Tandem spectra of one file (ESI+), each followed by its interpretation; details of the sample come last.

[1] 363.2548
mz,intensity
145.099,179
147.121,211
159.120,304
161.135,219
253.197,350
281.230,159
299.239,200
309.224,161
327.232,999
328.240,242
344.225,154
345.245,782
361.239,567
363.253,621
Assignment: Composition C22H35O4+; not identified further. Retention 4.5 min.
Annotated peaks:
159.120: C12H15+
161.135: C12H17+
253.197: C19H25+
281.230: C21H29+ (loss of CH6O4)
299.239: C21H31O+ (loss of CH2O2 + H2O)
309.224: C22H29O+ (loss of 3 H2O)
327.232: C22H31O2+ (loss of 2 H2O)
345.245: C22H33O3+ (loss of H2O)
363.253: C22H35O4+ precursor

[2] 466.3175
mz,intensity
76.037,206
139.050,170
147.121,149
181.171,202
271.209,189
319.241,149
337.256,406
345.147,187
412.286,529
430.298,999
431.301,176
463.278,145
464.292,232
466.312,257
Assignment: Composition C26H44NO6+; not identified further. Likely class: Steroids and steroid derivatives. Retention 4.5 min.
Annotated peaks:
271.209: C19H27O+
319.241: C24H31+
337.256: C24H33O+
412.286: C26H38NO3+ (loss of 3 H2O)
430.298: C26H40NO4+ (loss of 2 H2O)

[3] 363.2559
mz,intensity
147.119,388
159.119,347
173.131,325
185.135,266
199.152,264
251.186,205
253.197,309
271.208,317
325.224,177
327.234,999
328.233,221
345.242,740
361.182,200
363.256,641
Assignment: Composition C22H35O4+; not identified further. Likely class: Steroids and steroid derivatives. Retention 4.5 min.
Annotated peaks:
147.119: C11H15+
159.119: C12H15+
185.135: C14H17+
253.197: C19H25+
271.208: C19H27O+ (loss of C3H8O3)
327.234: C22H31O2+ (loss of 2 H2O)
345.242: C22H33O3+ (loss of H2O)
363.256: C22H35O4+ precursor
Chance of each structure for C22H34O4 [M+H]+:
CC1C(=O)OC2CC3C4CCC5CC(O)C(O)CC5(C)C4CCC3(C)C21 0.04
CC(=O)C1CCC2C3CC(C)C4(O)CC(=O)CCC4(C)C3C(O)CC12C 0.04
CC1C(=O)OC2CC3C4CC(O)C5CC(O)CCC5(C)C4CCC3(C)C21 0.03
something else 0.89

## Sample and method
Organism: Mus musculus
Instrument: maXis
Method: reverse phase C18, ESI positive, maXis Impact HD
Strain: C57Bl/6
Extract: ethanol-water (9:1)
Genotype: Cd8a knockout
Treatment: high-fat diet
Time: 11 months
Material: feces
Health: NASH, HCC, CD8KO
Antibiotics: none
Dataset: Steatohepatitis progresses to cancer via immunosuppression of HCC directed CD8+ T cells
